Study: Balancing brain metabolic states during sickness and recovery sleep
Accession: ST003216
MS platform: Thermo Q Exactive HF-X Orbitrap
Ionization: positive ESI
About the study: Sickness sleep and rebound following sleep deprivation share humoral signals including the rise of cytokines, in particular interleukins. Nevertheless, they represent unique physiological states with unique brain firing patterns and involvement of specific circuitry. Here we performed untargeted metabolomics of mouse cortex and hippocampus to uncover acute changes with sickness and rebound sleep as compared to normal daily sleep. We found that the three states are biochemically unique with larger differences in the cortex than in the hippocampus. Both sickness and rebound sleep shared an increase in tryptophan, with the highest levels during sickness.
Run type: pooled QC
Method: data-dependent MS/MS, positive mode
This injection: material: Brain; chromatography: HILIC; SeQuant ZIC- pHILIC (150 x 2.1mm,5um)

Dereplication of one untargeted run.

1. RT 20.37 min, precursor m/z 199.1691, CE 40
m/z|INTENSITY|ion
55.054|8|C4H7+
57.070|13|C4H9+
69.070|100|C5H9+
74.096|12|
81.070|10|C6H9+
83.086|9|C6H11+
107.085|9|C8H11+ (loss of C4H12O2)
111.117|60|C8H15+ (loss of C4H8O2)
158.155|22|
190.048|11|
Composition C12H23O2+; not identified further. May be an in-source fragment.

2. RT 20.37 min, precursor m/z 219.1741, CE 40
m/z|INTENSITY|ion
57.070|3|C4H9+
95.049|6|C6H7O+
119.086|6|C9H11+
121.101|6|C9H13+ (loss of C6H10O)
133.101|4|C10H13+ (loss of C5H10O)
135.116|3|C10H15+ (loss of C5H8O)
141.001|5|
161.133|3|C12H17+ (loss of C3H6O)
203.143|29|C14H19O+ (loss of CH4)
219.174|100|C15H23O+ precursor
Composition C15H23O+; not identified further.

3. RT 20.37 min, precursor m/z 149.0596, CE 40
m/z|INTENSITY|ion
65.039|42|C5H5+ (loss of C4H4O2)
93.033|20|C6H5O+ (loss of C3H4O)
105.033|15|C7H5O+ (loss of C2H4O)
111.044|11|C6H7O2+ (loss of C3H2)
121.028|100|C7H5O2+ (loss of C2H4)
121.039|37|
149.059|14|C9H9O2+ precursor
Composition C9H9O2+; not identified further.
Possible structures for C9H10O3 [M+H-H2O]+ (probability): Ethyl salicylate, CCOC(=O)c1ccccc1O 20% | 2-Ethoxybenzoic acid, CCOc1ccccc1C(=O)O 3% | something else 77%

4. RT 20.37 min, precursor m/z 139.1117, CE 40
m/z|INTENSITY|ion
69.033|22|C4H5O+ (loss of C5H10)
69.070|18|C5H9+ (loss of C4H6O)
76.015|15|
83.049|27|C5H7O+ (loss of C4H8)
93.070|24|C7H9+ (loss of C2H6O)
97.065|31|C6H9O+ (loss of C3H6)
111.091|28|
121.101|23|C9H13+ (loss of H2O)
139.111|100|C9H15O+ precursor
Composition C9H15O+; not identified further.
Possible structures for C9H14O [M+H]+ (probability): Isophorone, CC1=CC(=O)CC(C)(C)C1 19% | something else 81%

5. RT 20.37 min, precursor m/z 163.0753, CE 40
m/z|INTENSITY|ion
55.054|5|C4H7+
57.070|17|
89.060|16|
101.096|5|
105.033|100|C7H5O+ (loss of C3H6O)
107.085|10|C8H11+ (loss of C2O2)
117.070|4|C9H9+ (loss of CH2O2)
121.101|7|
145.065|9|C10H9O+ (loss of H2O)
163.075|35|C10H11O2+ precursor
Composition C10H11O2+; not identified further.
Possible structures for C10H10O2 [M+H]+ (probability): Benzoylacetone, CC(=O)CC(=O)c1ccccc1 18% | something else 82%

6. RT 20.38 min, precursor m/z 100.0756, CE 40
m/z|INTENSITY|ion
55.054|2|C4H7+ (loss of CH3NO)
58.029|3|C2H4NO+ (loss of C3H6)
69.034|2|C4H5O+ (loss of CH5N)
70.066|1|C4H8N+ (loss of CH2O)
72.044|2|C3H6NO+ (loss of C2H4)
72.081|1|C4H10N+ (loss of CO)
82.065|2|C5H8N+ (loss of H2O)
83.085|2|
100.076|100|C5H10NO+ precursor
Composition C5H10NO+; not identified further.

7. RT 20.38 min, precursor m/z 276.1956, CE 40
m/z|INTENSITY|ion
57.070|12|C4H9+
161.095|7|C11H13O+
177.127|7|C12H17O+ (loss of C5H9NO)
178.122|9|C11H16NO+ (loss of C6H10O)
217.157|6|C15H21O+ (loss of C2H5NO)
221.195|4|
233.189|10|C16H25O+ (loss of HNCO)
234.160|7|
234.185|100|C15H24NO+ (loss of C2H2O)
276.195|28|C17H26NO2+ precursor
Composition C17H26NO2+; not identified further.

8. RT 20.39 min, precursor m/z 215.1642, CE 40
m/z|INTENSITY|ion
55.054|15|C4H7+
71.050|19|C4H7O+
71.104|12|
91.954|14|
109.101|24|C8H13+
121.028|17|
127.112|100|C8H15O+ (loss of C4H8O2)
Composition C12H23O3+; not identified further.

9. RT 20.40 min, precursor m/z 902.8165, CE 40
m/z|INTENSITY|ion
67.054|10|C5H7+
69.070|9|C5H9+
81.070|11|C6H9+
83.085|10|C6H11+
93.070|6|C7H9+
95.086|14|C7H11+
97.101|6|C7H13+
109.101|8|C8H13+
121.101|7|C9H13+
603.534|100|C39H71O4+
Lipid: TG 54:3 (C57H104O6, [M+NH4]+). Sum composition; the individual chains are not resolved.

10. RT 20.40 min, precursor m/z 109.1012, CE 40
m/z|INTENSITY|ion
55.054|6|C4H7+ (loss of C4H6)
67.054|67|C5H7+ (loss of C3H6)
79.054|8|C6H7+ (loss of C2H6)
81.070|39|C6H9+ (loss of C2H4)
94.041|6|
109.101|100|C8H13+ precursor
Composition C8H13+; not identified further.

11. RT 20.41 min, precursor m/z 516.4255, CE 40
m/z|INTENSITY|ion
57.070|61|C4H9+
67.054|9|C5H7+
71.085|10|C5H11+
85.101|6|C6H13+
95.086|10|C7H11+
109.101|6|C8H13+
127.112|22|C8H15O+
155.143|6|C10H19O+
327.253|52|C19H35O4+
355.284|100|C21H39O4+
C29H58NO6+; most likely C29H54O6 as [M+NH4]+. No structure assigned.

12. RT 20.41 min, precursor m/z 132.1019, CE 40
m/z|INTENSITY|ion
70.065|8|C4H8N+ (loss of C2H6O2)
84.081|2|C5H10N+ (loss of CH4O2)
86.096|1|C5H12N+ (loss of CH2O2)
88.076|7|C4H10NO+ (loss of C2H4O)
90.054|1|
114.091|20|C6H12NO+ (loss of H2O)
132.102|100|C6H14NO2+ precursor
Tentative: 4-(2-Hydroxyethyl)morpholine (C6H13NO2, [M+H]+), OCCN1CCOCC1, or a close isomer.

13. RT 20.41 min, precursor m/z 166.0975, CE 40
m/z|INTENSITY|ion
124.087|100|C6H10N3+ (loss of C2H2O)
125.071|6|C6H9N2O+ (loss of C2H3N)
166.098|34|C8H12N3O+ precursor
Composition C8H12N3O+; not identified further.

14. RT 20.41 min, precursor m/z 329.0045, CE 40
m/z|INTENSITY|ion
98.984|100|H4O4P+
174.992|11|C2H9O5P2+
176.989|6|
C6H11N4O8P2+ fits the precursor and fragments; [M+H]+ of C6H10N4O8P2. Structure not assigned.

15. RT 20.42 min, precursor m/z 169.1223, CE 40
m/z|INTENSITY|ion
81.070|97|C6H9+ (loss of C4H8O2)
93.070|92|C7H9+ (loss of C3H8O2)
107.085|88|C8H11+ (loss of C2H6O2)
109.065|50|C7H9O+ (loss of C3H8O)
109.101|100|C8H13+ (loss of C2H4O2)
111.081|71|C7H11O+ (loss of C3H6O)
123.081|45|C8H11O+ (loss of C2H6O)
123.117|95|C9H15+ (loss of CH2O2)
151.111|69|C10H15O+ (loss of H2O)
169.122|54|C10H17O2+ precursor
C10H17O2+; most likely C10H16O2 as [M+H]+. No structure assigned. Class: Lactones.

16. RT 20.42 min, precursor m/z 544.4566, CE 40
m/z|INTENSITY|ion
57.070|38|C4H9+
67.054|11|C5H7+
71.086|14|C5H11+
81.070|13|C6H9+
95.086|18|C7H11+
127.111|11|C8H15O+
155.143|12|C10H19O+
228.897|13|
355.284|100|C21H39O4+
383.313|42|
C31H62NO6+; most likely C31H58O6 as [M+NH4]+. No structure assigned.

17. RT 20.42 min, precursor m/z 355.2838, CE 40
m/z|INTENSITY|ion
57.070|73|C4H9+
67.054|14|C5H7+
71.085|28|C5H11+
81.070|18|C6H9+
85.101|14|C6H13+
95.086|19|C7H11+
109.101|11|C8H13+
127.112|33|C8H15O+
155.143|30|C10H19O+
355.284|100|C21H39O4+ precursor
Composition C21H39O4+; not identified further. Class: Glycerolipids. May be an in-source fragment. Possibly an in-source product of 11.

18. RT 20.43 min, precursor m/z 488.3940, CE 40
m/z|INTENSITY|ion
57.070|64|C4H9+
109.101|10|C8H13+
127.112|24|C8H15O+
217.090|5|
327.253|100|C19H35O4+
420.102|5|
Best ion formula, uncertain: C27H54NO6+.

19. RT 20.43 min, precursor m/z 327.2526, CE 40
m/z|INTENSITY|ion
57.070|100|C4H9+
67.054|8|C5H7+
98.984|69|
109.101|14|C8H13+
127.112|50|C8H15O+
174.992|14|
327.252|66|C19H35O4+ precursor
Composition C19H35O4+; not identified further. May be an in-source fragment.

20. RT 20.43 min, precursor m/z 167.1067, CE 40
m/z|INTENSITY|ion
93.070|41|C7H9+ (loss of C3H6O2)
97.065|29|C6H9O+ (loss of C4H6O)
107.085|98|C8H11+ (loss of C2H4O2)
109.065|42|C7H9O+ (loss of C3H6O)
121.101|55|C9H13+ (loss of CH2O2)
124.087|73|
125.091|92|
149.024|59|
149.094|45|
167.106|100|C10H15O2+ precursor
Composition C10H15O2+; not identified further.
Possible structures for C10H14O2 [M+H]+ (probability): 4-acetyl-3,4-dimethylcyclohex-2-en-1-one, CC(=O)C1(C)CCC(=O)C=C1C 5% | 1,4-Epidioxy-p-mentha-2,8-diene, C=C(C)C12C=CC(C)(CC1)OO2 4% | Dolichodial, C=C(C=O)C1CCC(C)C1C=O 3% | something else 88%
